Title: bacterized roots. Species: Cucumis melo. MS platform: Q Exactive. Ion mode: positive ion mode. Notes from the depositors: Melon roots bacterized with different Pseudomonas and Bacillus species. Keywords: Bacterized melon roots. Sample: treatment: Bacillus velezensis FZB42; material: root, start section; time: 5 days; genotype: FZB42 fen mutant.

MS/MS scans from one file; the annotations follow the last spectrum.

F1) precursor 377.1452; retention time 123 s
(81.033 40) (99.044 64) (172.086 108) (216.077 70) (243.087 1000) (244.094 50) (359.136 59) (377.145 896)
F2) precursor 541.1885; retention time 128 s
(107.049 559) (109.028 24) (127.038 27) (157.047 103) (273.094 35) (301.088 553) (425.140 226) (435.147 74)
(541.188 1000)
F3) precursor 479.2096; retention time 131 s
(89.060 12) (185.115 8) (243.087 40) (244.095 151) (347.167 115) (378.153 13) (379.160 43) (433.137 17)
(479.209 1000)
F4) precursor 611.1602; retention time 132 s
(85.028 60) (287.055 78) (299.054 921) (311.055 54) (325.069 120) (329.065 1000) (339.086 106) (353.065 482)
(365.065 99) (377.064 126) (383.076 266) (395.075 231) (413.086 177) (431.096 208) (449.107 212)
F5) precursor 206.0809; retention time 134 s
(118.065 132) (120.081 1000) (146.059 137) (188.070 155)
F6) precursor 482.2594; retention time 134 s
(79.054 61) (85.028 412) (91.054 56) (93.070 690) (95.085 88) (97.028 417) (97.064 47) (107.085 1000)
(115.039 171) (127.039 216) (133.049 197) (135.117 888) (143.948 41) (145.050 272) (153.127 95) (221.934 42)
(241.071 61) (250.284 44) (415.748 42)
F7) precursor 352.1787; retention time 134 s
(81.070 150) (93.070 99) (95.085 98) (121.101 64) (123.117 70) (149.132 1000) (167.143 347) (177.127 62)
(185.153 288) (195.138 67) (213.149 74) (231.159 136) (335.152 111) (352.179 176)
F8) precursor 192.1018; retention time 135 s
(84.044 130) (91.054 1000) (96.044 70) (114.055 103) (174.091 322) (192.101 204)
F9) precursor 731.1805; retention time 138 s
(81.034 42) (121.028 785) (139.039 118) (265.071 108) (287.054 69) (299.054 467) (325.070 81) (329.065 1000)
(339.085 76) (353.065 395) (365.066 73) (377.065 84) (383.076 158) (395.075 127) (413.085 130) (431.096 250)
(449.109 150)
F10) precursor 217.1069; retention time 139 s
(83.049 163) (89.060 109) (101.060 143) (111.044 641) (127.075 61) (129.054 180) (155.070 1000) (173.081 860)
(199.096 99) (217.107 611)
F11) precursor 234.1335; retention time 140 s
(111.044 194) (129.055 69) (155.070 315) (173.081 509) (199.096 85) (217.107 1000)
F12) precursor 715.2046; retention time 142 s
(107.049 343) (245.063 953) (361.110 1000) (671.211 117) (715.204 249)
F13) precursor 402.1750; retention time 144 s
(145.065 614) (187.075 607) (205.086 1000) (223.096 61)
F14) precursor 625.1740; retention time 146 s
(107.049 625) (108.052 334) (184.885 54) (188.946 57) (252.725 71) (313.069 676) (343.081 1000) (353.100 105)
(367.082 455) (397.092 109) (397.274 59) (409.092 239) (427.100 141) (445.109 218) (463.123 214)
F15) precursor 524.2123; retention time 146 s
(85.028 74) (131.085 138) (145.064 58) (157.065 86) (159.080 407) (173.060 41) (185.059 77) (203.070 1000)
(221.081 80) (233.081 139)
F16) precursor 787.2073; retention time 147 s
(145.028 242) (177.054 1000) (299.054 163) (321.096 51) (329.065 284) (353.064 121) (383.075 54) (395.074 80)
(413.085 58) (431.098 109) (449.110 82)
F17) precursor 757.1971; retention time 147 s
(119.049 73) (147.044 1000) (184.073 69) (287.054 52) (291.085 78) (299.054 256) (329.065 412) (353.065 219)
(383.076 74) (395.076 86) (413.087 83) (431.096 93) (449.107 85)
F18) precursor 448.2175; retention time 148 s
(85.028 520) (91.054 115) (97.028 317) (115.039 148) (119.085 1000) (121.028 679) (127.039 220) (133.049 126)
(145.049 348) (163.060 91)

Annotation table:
F1 (377.1452): Putatively Riboflavin (C17H20N4O6, [M+H]+): Cc1cc2nc3c(=O)[nH]c(=O)nc-3n(CC(O)C(O)C(O)CO)c2cc1C. Class: Organoheterocyclic compounds > Pteridines and derivatives.
Peak assignments: 377.145: precursor | 359.136: C17H19N4O5+ (loss of H2O) | 216.077: C11H10N3O2+ | 172.086: C10H10N3+ | 99.044: C5H7O2+ | 81.033: C5H5O+
F2 (541.1885): Ion C23H34NaO13+, likely [M+Na]+ of C23H34O13; structure open. Confidence 0.99.
Peak assignments: 541.188: precursor | 425.140: C18H26NaO10+ | 301.088: C11H18NaO8+ | 273.094: C10H18NaO7+ | 157.047: C5H10NaO4+ | 127.038: C6H7O3+ | 109.028: C6H5O2+ | 107.049: C7H7O+
F3 (479.2096): Ion C19H36NaO12+, likely [M+Na]+ of C19H36O12; structure open. Class: Organooxygen compounds. This ion alone may not settle the call.
Peak assignments: 479.209: precursor | 379.160: C16H27O10+ | 347.167: C14H28NaO8+ | 244.095: C11H16O6+• | 185.115: C8H18NaO3+ | 89.060: C4H9O2+
F4 (611.1602): Composition C27H31O16+; not identified further. Class: Flavonoids.
Peak assignments: 449.107: C21H21O11+ | 431.096: C21H19O10+ | 413.086: C21H17O9+ | 383.076: C20H15O8+ | 353.065: C19H13O7+ | 339.086: C19H15O6+ | 329.065: C17H13O7+ | 325.069: C18H13O6+ | 311.055: C17H11O6+ | 299.054: C16H11O6+ | 287.055: C15H11O6+ | 85.028: C4H5O2+
F5 (206.0809): Composition C11H12NO3+; not identified further. May be an in-source fragment.
Peak assignments: 188.070: C11H10NO2+ (loss of H2O) | 146.059: C9H8NO+ (loss of C2H4O2) | 120.081: C8H10N+ (loss of C3H2O3) | 118.065: C8H8N+ (loss of C3H4O3)
F6 (482.2594): Ion C21H40NO11+, likely [M+NH4]+ of C21H36O11; structure open. Class: Prenol lipids. Confidence 0.98.
Peak assignments: 241.071: C11H13O6+ | 153.127: C10H17O+ | 145.050: C6H9O4+ | 135.117: C10H15+ | 133.049: C5H9O4+ | 127.039: C6H7O3+ | 115.039: C5H7O3+ | 107.085: C8H11+ | 97.064: C6H9O+ | 97.028: C5H5O2+ | 95.085: C7H11+ | 93.070: C7H9+ | 91.054: C7H7+ | 85.028: C4H5O2+ | 79.054: C6H7+
F7 (352.1787): The ion is best explained as C15H30NO6S+.
Peak assignments: 352.179: precursor | 335.152: C15H27O6S+ (loss of NH3) | 231.159: C12H23O4+ | 213.149: C12H21O3+ | 195.138: C12H19O2+ | 185.153: C11H21O2+ | 177.127: C12H17O+ | 167.143: C11H19O+ | 149.132: C11H17+ | 123.117: C9H15+ | 121.101: C9H13+ | 95.085: C7H11+ | 93.070: C7H9+ | 81.070: C6H9+
F8 (192.1018): Composition C11H14NO2+; not identified further. Confidence 1.00.
Peak assignments: 192.101: precursor | 174.091: C11H12NO+ (loss of H2O) | 114.055: C5H8NO2+ (loss of C6H6) | 96.044: C5H6NO+ (loss of C6H8O) | 91.054: C7H7+ | 84.044: C4H6NO+
F9 (731.1805): Ion C34H35O18+, likely [M+H]+ of C34H34O18; structure open. Confidence 1.00.
Peak assignments: 449.109: C21H21O11+ | 431.096: C21H19O10+ | 413.085: C21H17O9+ | 395.075: C21H15O8+ | 383.076: C20H15O8+ | 377.065: C21H13O7+ | 365.066: C20H13O7+ | 353.065: C19H13O7+ | 339.085: C19H15O6+ | 329.065: C17H13O7+ | 325.070: C18H13O6+ | 299.054: C16H11O6+ | 287.054: C15H11O6+ | 265.071: C13H13O6+ | 139.039: C7H7O3+ | 121.028: C7H5O2+ | 81.034: C5H5O+
F10 (217.1069): Composition C10H17O5+; not identified further.
Peak assignments: 217.107: precursor | 199.096: C10H15O4+ (loss of H2O) | 173.081: C8H13O4+ (loss of C2H4O) | 155.070: C8H11O3+ (loss of C2H6O2) | 129.054: C6H9O3+ (loss of C4H8O2) | 127.075: C7H11O2+ (loss of C3H6O3) | 111.044: C6H7O2+ | 101.060: C5H9O2+ | 89.060: C4H9O2+ | 83.049: C5H7O+
F11 (234.1335): Composition C10H20NO5+; not identified further. Confidence 1.00.
Peak assignments: 217.107: C10H17O5+ (loss of NH3) | 199.096: C10H15O4+ (loss of H2O + NH3) | 173.081: C8H13O4+ (loss of C2H7NO) | 155.070: C8H11O3+ (loss of C2H9NO2) | 129.055: C6H9O3+ | 111.044: C6H7O2+
F12 (715.2046): Not annotated.
F13 (402.1750): Ion C18H28NO9+, likely [M+NH4]+ of C18H24O9; structure open. Confidence 0.99.
Peak assignments: 223.096: C12H15O4+ | 205.086: C12H13O3+ | 187.075: C12H11O2+ | 145.065: C10H9O+
F14 (625.1740): Composition C28H33O16+; not identified further. Class: Flavonoids.
Peak assignments: 463.123: C22H23O11+ | 427.100: C22H19O9+ | 397.092: C21H17O8+ | 367.082: C20H15O7+ | 353.100: C20H17O6+ | 343.081: C18H15O7+ | 313.069: C17H13O6+ | 107.049: C7H7O+
F15 (524.2123): Ion C25H34NO11+, likely [M+NH4]+ of C25H30O11; structure open.
Peak assignments: 233.081: C13H13O4+ | 221.081: C12H13O4+ | 203.070: C12H11O3+ | 185.059: C12H9O2+ | 173.060: C11H9O2+ | 159.080: C11H11O+ | 157.065: C11H9O+ | 145.064: C10H9O+ | 131.085: C10H11+ | 85.028: C4H5O2+
F16 (787.2073): COc1cc(C=CC(=O)OCC2OC(OC3C(c4c(O)cc5oc(-c6ccc(O)c(O)c6)cc(=O)c5c4O)OC(CO)C(O)C3O)C(O)C(O)C2O)ccc1O or a close isomer (C37H38O19, [M+H]+). Class: Flavonoids. Confidence 0.99.
Structure candidates for C37H38O19 [M+H]+, most likely first: 0.19 COc1cc(C=CC(=O)OCC2OC(OC3C(c4c(O)cc5oc(-c6ccc(O)c(O)c6)cc(=O)c5c4O)OC(CO)C(O)C3O)C(O)C(O)C2O)ccc1O | 0.08 7-O-(6-feruoylglucosyl)isoorientin, COc1cc(C=CC(=O)OCC2OC(Oc3cc4oc(-c5ccc(O)c(O)c5)cc(=O)c4c(O)c3C3OC(CO)C(O)C(O)C3O)C(O)C(O)C2O)ccc1O | 0.73 something else
Peak assignments: 431.098: C21H19O10+ | 413.085: C21H17O9+ | 395.074: C21H15O8+ | 383.075: C20H15O8+ | 353.064: C19H13O7+ | 329.065: C17H13O7+ | 321.096: C16H17O7+ | 299.054: C16H11O6+ | 177.054: C10H9O3+ | 145.028: C9H5O2+
F17 (757.1971): Isoorientin 2''-[p-coumaroyl-(->6)-glucoside], O=C(C=Cc1ccc(O)cc1)OCC1OC(OC2C(c3c(O)cc4oc(-c5ccc(O)c(O)c5)cc(=O)c4c3O)OC(CO)C(O)C2O)C(O)C(O)C1O or a close isomer (C36H36O18, [M+H]+). Class: Flavonoids. Confidence 0.99.
Structure candidates for C36H36O18 [M+H]+, most likely first: 0.10 Isoorientin 2''-[p-coumaroyl-(->6)-glucoside], O=C(C=Cc1ccc(O)cc1)OCC1OC(OC2C(c3c(O)cc4oc(-c5ccc(O)c(O)c5)cc(=O)c4c3O)OC(CO)C(O)C2O)C(O)C(O)C1O | 0.07 O=C(C=Cc1ccc(O)cc1)OCC1OC(Oc2cc3oc(-c4ccc(O)c(O)c4)cc(=O)c3c(O)c2C2OC(CO)C(O)C(O)C2O)C(O)C(O)C1O (in silico) | 0.83 something else
Peak assignments: 449.107: C21H21O11+ | 431.096: C21H19O10+ | 413.087: C21H17O9+ | 395.076: C21H15O8+ | 383.076: C20H15O8+ | 353.065: C19H13O7+ | 329.065: C17H13O7+ | 299.054: C16H11O6+ | 291.085: C15H15O6+ | 287.054: C15H11O6+ | 147.044: C9H7O2+ | 119.049: C8H7O+
F18 (448.2175): Ion C20H34NO10+, likely [M+NH4]+ of C20H30O10; structure open. Confidence 1.00.
Structure candidates for C20H30O10 [M+NH4]+, most likely first: 0.09 CC(COC1OC(COC2OCC(O)C(O)C2O)C(O)C(O)C1O)c1ccccc1 (in silico) | 0.03 OC1COC(OCC2OC(OCCCc3ccccc3)C(O)C(O)C2O)C(O)C1O (in silico) | 0.88 something else
Peak assignments: 163.060: C6H11O5+ | 145.049: C6H9O4+ | 133.049: C5H9O4+ | 127.039: C6H7O3+ | 121.028: C7H5O2+ | 119.085: C9H11+ | 115.039: C5H7O3+ | 97.028: C5H5O2+ | 91.054: C7H7+ | 85.028: C4H5O2+
